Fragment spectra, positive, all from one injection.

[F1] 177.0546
strong (>30%): 149.0598 [C9H9O2+ loss of CO] 177.0543 [C10H9O3+ precursor]
medium (5-30%): 91.0541 [C7H7+ loss of C3H2O3] 93.0697 [C7H9+ loss of C3O3] 95.0490 [C6H7O+ loss of C4H2O2] 105.0698 [C8H9+ loss of C2O3] 107.0488 [C7H7O+ loss of C3H2O2] 107.0853 117.0335 [C8H5O+ loss of C2H4O2] 117.0699 121.0284 [C7H5O2+ loss of C3H4O] 121.0645 [C8H9O+ loss of C2O2] 131.0491 [C9H7O+ loss of CH2O2] 131.0856 135.0443 [C8H7O2+ loss of C2H2O] 135.0802 145.0283 [C9H5O2+ loss of CH4O] 145.0645 149.0963 159.0442 [C10H7O2+ loss of H2O] 159.0802
weak (<5%): 103.0541 [C8H7+ loss of C2H2O3]
Annotation?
Ion formula C10H9O3+; adduct and structure open. RT 150 s.

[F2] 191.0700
strong (>30%): 131.0490 [C9H7O+ loss of C2H4O2] 163.0754 [C10H11O2+ loss of CO] 191.0697 [C11H11O3+ precursor]
medium (5-30%): 91.0539 [C7H7+] 103.0540 [C8H7+ loss of C3H4O3] 105.0697 [C8H9+ loss of C3H2O3] 117.0699 [C9H9+ loss of C2H2O3] 121.0647 [C8H9O+ loss of C3H2O2] 131.0855 135.0800 [C9H11O+ loss of C2O2] 145.0647 [C10H9O+ loss of CH2O2] 145.1010 159.0435 [C10H7O2+ loss of CH4O] 176.0464 [C10H8O3+•]
weak (<5%): 62.9666 67.9365 107.0490 [C7H7O+ loss of C4H4O2] 147.0435 [C9H7O2+ loss of C2H4O] 149.0961 163.0389 [C9H7O3+ loss of C2H4] 167.9753 173.0592 [C11H9O2+ loss of H2O]
What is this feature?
Ion formula C11H11O3+; adduct and structure open. RT 140 s.

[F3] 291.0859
strong (>30%): 123.0439 [C7H7O2+] 139.0388 [C7H7O3+]
medium (5-30%): 147.0438 [C9H7O2+] 161.0598 [C10H9O2+] 165.0545 [C9H9O3+] 179.0696 291.0860 [C15H15O6+ precursor]
weak (<5%): 69.0770 186.1673 205.1201 262.1803
Which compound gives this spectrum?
C15H14O6, seen as [M+H]+. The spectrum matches epicatechin, Oc1cc(O)c2c(c1)OC(c1ccc(O)c(O)c1)C(O)C2 (MSI level 2). No standard was run, so an isomer is possible. RT 107 s.

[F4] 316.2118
strong (>30%): 102.0913 [C5H12NO+] 316.2118 [C16H30NO5+ precursor]
medium (5-30%): 81.0701 [C6H9+] 123.1166 [C9H15+]
weak (<5%): 84.0807 103.9419 128.1068 [C7H14NO+] 155.1344
Which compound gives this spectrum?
C16H30NO5+; most likely C16H29NO5 as [M+H]+. No structure assigned. Likely class: Fatty Acyls. RT 118 s.
Structure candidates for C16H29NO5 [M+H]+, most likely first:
  0.11 COC(=O)CCC(=O)OCCN1C(C)(C)CC(O)CC1(C)C
  0.03 CC1(C)CC(OC(=O)CCCC(=O)O)CC(C)(C)N1CCO (in silico)
  0.03 COC(=O)CCC(=O)OC1CC(C)(C)N(CCO)C(C)(C)C1 (in silico)
  0.83 something else

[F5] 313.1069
strong (>30%): 161.0597 [C10H9O2+]
medium (5-30%): 123.0440 [C7H7O2+] 137.0600 [C8H9O2+] 151.0390 [C8H7O3+] 285.1119 [C17H17O4+ loss of CO] 313.1068 [C18H17O5+ precursor]
weak (<5%): 67.0309 71.9931 132.1531 143.0497 169.0853 189.0540 202.8088 247.7829 251.0696 [C16H11O3+ loss of C2H6O2] 263.0689 295.0983
Identity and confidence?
C18H17O5+; most likely C18H16O5 as [M+H]+. No structure assigned. RT 153 s.
Structure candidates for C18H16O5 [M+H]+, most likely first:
  0.19 Sappanone A Dimethyl Ether, COc1ccc2c(c1)OCC(=Cc1ccc(OC)c(O)c1)C2=O
  0.81 something else

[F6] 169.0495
strong (>30%): 109.0284 [C6H5O2+ loss of C2H4O2] 141.0545 [C7H9O3+ loss of CO] 169.0492 [C8H9O4+ precursor]
medium (5-30%): 81.0338 [C5H5O+ loss of C3H4O3] 95.0489 [C6H7O+ loss of C2H2O3] 109.0647 111.0440 [C6H7O2+ loss of C2H2O2] 123.0802 126.0312 [C6H6O3+•] 151.0755
weak (<5%): 81.0698 95.0858 113.0342 123.0443 125.0593 126.1050 127.0393 139.0389 151.0398
Annotation?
C8H9O4+; most likely C8H8O4 as [M+H]+. No structure assigned. RT 92 s.
Structure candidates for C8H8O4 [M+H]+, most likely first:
  0.30 2,6-Dimethoxyquinone, COC1=CC(=O)C=C(OC)C1=O
  0.17 2,5-Dimethoxy-1,4-benzoquinone, COC1=CC(=O)C(OC)=CC1=O
  0.09 4,5-dimethoxycyclohexa-3,5-diene-1,2-dione, COC1=CC(=O)C(=O)C=C1OC
  0.05 3,5-dimethoxycyclohexa-3,5-diene-1,2-dione, COC1=CC(=O)C(=O)C(OC)=C1
  0.39 something else

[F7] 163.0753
strong (>30%): 105.0334 [C7H5O+ loss of C3H6O]
medium (5-30%): 131.0490 [C9H7O+ loss of CH4O] 163.0753 [C10H11O2+ precursor]
weak (<5%): 103.0545 116.9661 139.9819 146.0963
What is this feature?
Ion formula C10H11O2+; adduct and structure open. RT 72 s.

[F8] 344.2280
strong (>30%): 89.0597 [C4H9O2+] 133.0860
medium (5-30%): 70.0652 177.1120 [C8H17O4+] 267.8273 327.2004 [C14H31O8+ loss of NH3]
weak (<5%): 58.0701
Identity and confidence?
C14H30O8, seen as [M+NH4]+; assigned to heptaethylene glycol, OCCOCCOCCOCCOCCOCCOCCO. Likely class: Organooxygen compounds. RT 134 s.
Structure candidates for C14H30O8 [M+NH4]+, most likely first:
  0.95 heptaethylene glycol, OCCOCCOCCOCCOCCOCCOCCO
  0.05 something else

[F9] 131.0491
strong (>30%): 103.0542 [C8H7+ loss of CO] 131.0491 [C9H7O+ precursor]
medium (5-30%): 71.9296 107.9505 125.9610
weak (<5%): 87.0041 89.9398 91.0544 95.0491
Identity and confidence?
Ion formula C9H7O+; adduct and structure open. RT 139 s.

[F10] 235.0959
strong (>30%): 175.0754 [C11H11O2+ loss of C2H4O2] 189.0913 [C12H13O2+ loss of CH2O2] 235.0952 [C13H15O4+ precursor]
medium (5-30%): 55.0183 [C3H3O+] 105.0703 [C8H9+] 111.0439 [C6H7O2+] 131.0492 [C9H7O+] 135.0802 [C9H11O+] 137.0597 [C8H9O2+ loss of C5H6O2] 147.0437 [C9H7O2+ loss of C4H8O2] 151.0389 [C8H7O3+ loss of C5H8O] 157.0644 [C11H9O+ loss of C2H6O3] 161.0593 [C10H9O2+ loss of C3H6O2] 177.0557 189.1273 191.0702 [C11H11O3+ loss of C2H4O] 203.0719 207.0653 [C11H11O4+ loss of C2H4] 207.1015 [C12H15O3+ loss of CO] 211.9994 217.0857 [C13H13O3+ loss of H2O] 230.0105
What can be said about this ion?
Ion formula C13H15O4+; adduct and structure open. RT 148 s.

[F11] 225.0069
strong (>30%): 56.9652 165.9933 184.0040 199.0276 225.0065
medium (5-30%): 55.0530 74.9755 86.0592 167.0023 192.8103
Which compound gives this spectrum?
Unknown. RT 112 s.

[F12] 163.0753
strong (>30%): 105.0335 [C7H5O+ loss of C3H6O] 163.0753 [C10H11O2+ precursor]
medium (5-30%): 131.0491 [C9H7O+ loss of CH4O] 139.9824
weak (<5%): 91.0544 95.0491 103.0540 107.0490 107.0857 116.9660 117.0700 135.0440 135.0801 145.0647
Annotation?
Ion formula C10H11O2+; adduct and structure open. RT 141 s.
Structure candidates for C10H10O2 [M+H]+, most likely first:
  0.15 Allyl benzoate, C=CCOC(=O)c1ccccc1
  0.15 Benzoylacetone, CC(=O)CC(=O)c1ccccc1
  0.70 something else

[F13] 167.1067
strong (>30%): 84.9598 107.0855 [C8H11+ loss of C2H4O2] 121.1011 149.0959 [C10H13O+ loss of H2O] 167.1066 [C10H15O2+ precursor]
medium (5-30%): 79.0542 [C6H7+ loss of C4H8O2] 81.0700 [C6H9+ loss of C4H6O2] 93.0699 [C7H9+ loss of C3H6O2] 102.9702 105.0697 [C8H9+ loss of C2H6O2] 107.0489 [C7H7O+ loss of C3H8O] 109.0648 [C7H9O+ loss of C3H6O] 120.9809 121.0645 [C8H9O+ loss of C2H6O] 123.0807 [C8H11O+ loss of C2H4O] 125.0962 [C8H13O+ loss of C2H2O] 131.0857
weak (<5%): 57.0339 95.0855 [C7H11+ loss of C3H4O2] 97.0648 [C6H9O+ loss of C4H6O] 125.0596 139.1116 [C9H15O+ loss of CO]
Best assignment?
Ion formula C10H15O2+; adduct and structure open. RT 159 s.

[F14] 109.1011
strong (>30%): 67.0546 [C5H7+ loss of C3H6] 81.0700 [C6H9+ loss of C2H4] 109.1012 [C8H13+ precursor]
medium (5-30%): 55.0548 [C4H7+ loss of C4H6] 69.0702 [C5H9+ loss of C3H4] 79.0544 [C6H7+ loss of C2H6]
weak (<5%): 53.0391 65.0390 67.9352 81.0337 91.0542 94.0415 107.0493 107.0856
Identity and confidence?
Ion formula C8H13+; adduct and structure open. RT 158 s.

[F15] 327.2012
strong (>30%): 89.0598 [C4H9O2+] 133.0858
medium (5-30%): 177.1120 [C8H17O4+]
weak (<5%): 51.0407 59.9368 87.0443 [C4H7O2+] 100.9435 112.1394 137.0596 [C8H9O2+] 203.8222 224.1619 236.2147
What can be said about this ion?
C14H30O8, seen as [M+H]+; assigned to heptaethylene glycol, OCCOCCOCCOCCOCCOCCOCCO. Likely class: Organooxygen compounds. RT 134 s.
Structure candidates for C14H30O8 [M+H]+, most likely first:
  0.96 heptaethylene glycol, OCCOCCOCCOCCOCCOCCOCCO
  0.04 something else

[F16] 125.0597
strong (>30%): 65.0389 [C5H5+ loss of C2H4O2] 111.0440 [C6H7O2+ loss of CH2]
medium (5-30%): 55.9349 93.0334 [C6H5O+ loss of CH4O] 97.0075 110.0362 [C6H6O2+•] 125.0597 [C7H9O2+ precursor]
weak (<5%): 79.0544 97.0648 107.0856
What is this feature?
Ion formula C7H9O2+; adduct and structure open. RT 127 s.

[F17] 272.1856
strong (>30%): 58.0656 [C3H8N+] 272.1865 [C14H26NO4+ precursor]
medium (5-30%): 81.0700 [C6H9+] 115.0393 [C5H7O3+] 119.0259 123.1167 [C9H15+] 140.1428 [C9H18N+] 211.1950 213.0793 228.9520 249.0349
Best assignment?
C14H26NO4+; most likely C14H25NO4 as [M+H]+. No structure assigned. Likely class: Fatty Acyls. RT 136 s.
Structure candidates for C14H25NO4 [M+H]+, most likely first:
  0.25 COC(=O)CCC(=O)OC1CC(C)(C)NC(C)(C)C1
  0.23 CC1(C)CC(OC(=O)CCCC(=O)O)CC(C)(C)N1
  0.04 CC(CC(=O)OC1CC(C)(C)NC(C)(C)C1)C(=O)O
  0.48 something else

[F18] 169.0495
strong (>30%): 81.0336 [C5H5O+ loss of C3H4O3] 109.0284 [C6H5O2+ loss of C2H4O2] 141.0546 [C7H9O3+ loss of CO] 169.0495 [C8H9O4+ precursor]
medium (5-30%): 111.0440 [C6H7O2+ loss of C2H2O2] 123.0442 [C7H7O2+ loss of CH2O2] 126.0311 [C6H6O3+•] 127.0389 [C6H7O3+ loss of C2H2O] 151.0501
weak (<5%): 65.0389 [C5H5+] 81.0701 95.0491 95.0856 109.0648 123.0807 125.0597 [C7H9O2+ loss of CO2] 151.0756 154.0263
Best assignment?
Ion formula C8H9O4+; adduct and structure open. RT 160 s.

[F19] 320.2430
strong (>30%): 86.0965 [C5H12N+] 146.1175 [C7H16NO2+] 320.2433 [C16H34NO5+ precursor]
medium (5-30%): 59.0496 [C3H7O+]
What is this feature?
Best ion formula, uncertain: C16H34NO5+. This ion alone may not settle the call. RT 151 s.

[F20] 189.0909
strong (>30%): 174.0675 [C11H10O2+•] 189.0908 [C12H13O2+ precursor]
medium (5-30%): 121.0283 [C7H5O2+ loss of C5H8] 129.0698 [C10H9+ loss of C2H4O2] 157.0647 [C11H9O+ loss of CH4O] 161.0599 [C10H9O2+ loss of C2H4] 161.0960 [C11H13O+ loss of CO]
weak (<5%): 91.0539 [C7H7+ loss of C5H6O2] 105.0699 [C8H9+ loss of C4H4O2] 119.0856 [C9H11+ loss of C3H2O2] 128.0616 [C10H8+•] 131.0854 133.0649 [C9H9O+ loss of C3H4O] 133.1008 143.0857 [C11H11+ loss of CH2O2] 145.0646 [C10H9O+ loss of C2H4O] 145.1008 146.0721 147.0440 [C9H7O2+ loss of C3H6] 147.0805 [C10H11O+ loss of C2H2O] 158.0728 [C11H10O+•] 171.1170
Which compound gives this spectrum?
Ion formula C12H13O2+; adduct and structure open. RT 160 s.

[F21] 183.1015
strong (>30%): 119.0855 [C9H11+ loss of CH2O2 + H2O] 147.0804 [C10H11O+ loss of 2 H2O] 165.0910 [C10H13O2+ loss of H2O] 183.1015 [C10H15O3+ precursor]
medium (5-30%): 81.0700 [C6H9+] 91.0543 [C7H7+ loss of C3H8O3] 93.0698 [C7H9+ loss of C3H6O3] 95.0491 [C6H7O+ loss of C4H8O2] 95.0855 [C7H11+ loss of C3H4O3] 99.0438 [C5H7O2+ loss of C5H8O] 113.9637 121.1011 123.0440 [C7H7O2+ loss of C3H8O] 123.0800 [C8H11O+ loss of C2H4O2] 125.0598 [C7H9O2+ loss of C3H6O] 131.9742 133.0280 137.0594 [C8H9O2+ loss of C2H6O] 137.0964 [C9H13O+ loss of CH2O2]
weak (<5%): 56.9653 107.0491 [C7H7O+ loss of C3H8O2] 109.0648 [C7H9O+ loss of C3H6O2]
What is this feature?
Ion formula C10H15O3+; adduct and structure open. RT 138 s.

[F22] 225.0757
strong (>30%): 207.0652 [C11H11O4+ loss of H2O]
medium (5-30%): 151.0390 [C8H7O3+ loss of C3H6O2] 179.0701 [C10H11O3+ loss of CH2O2]
weak (<5%): 55.0183 125.0596 [C7H9O2+] 131.0492 161.0596 [C10H9O2+ loss of CH2O2 + H2O] 179.1066
Best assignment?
C11H13O5+; most likely C11H12O5 as [M+H]+. No structure assigned. RT 161 s.

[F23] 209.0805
strong (>30%): 131.0491 [C9H7O+ loss of C2H6O3] 163.0753 [C10H11O2+ loss of CH2O2] 191.0701 [C11H11O3+ loss of H2O]
medium (5-30%): 103.0542 [C8H7+] 149.0596 [C9H9O2+ loss of C2H4O2] 159.0441 [C10H7O2+ loss of CH6O2] 209.0801 [C11H13O4+ precursor]
weak (<5%): 50.0566 85.0287 [C4H5O2+] 89.8846 107.0492 121.0646 135.0440 149.0959 150.0636 167.7986 176.0468 177.0542 203.9379
What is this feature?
C11H13O4+; most likely C11H12O4 as [M+H]+. No structure assigned. RT 112 s.

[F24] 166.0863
strong (>30%): 120.0808 [C8H10N+ loss of CH2O2]
medium (5-30%): 142.9671 166.0865 [C9H12NO2+ precursor]
weak (<5%): 103.0543 131.0490 138.0910 148.0757 148.1120
Annotation?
Ion formula C9H12NO2+; adduct and structure open. RT 28 s.

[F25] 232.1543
strong (>30%): 85.0285 [C4H5O2+]
medium (5-30%): 60.0812 [C3H10N+] 173.0807 [C8H13O4+ loss of C3H9N] 232.1539 [C11H22NO4+ precursor]
Identity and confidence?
C11H22NO4, seen as [M]+: CAR 4:0. RT 33 s.

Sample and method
Source given for the study: environmental samples
Mass spectrometer: Q Exactive
This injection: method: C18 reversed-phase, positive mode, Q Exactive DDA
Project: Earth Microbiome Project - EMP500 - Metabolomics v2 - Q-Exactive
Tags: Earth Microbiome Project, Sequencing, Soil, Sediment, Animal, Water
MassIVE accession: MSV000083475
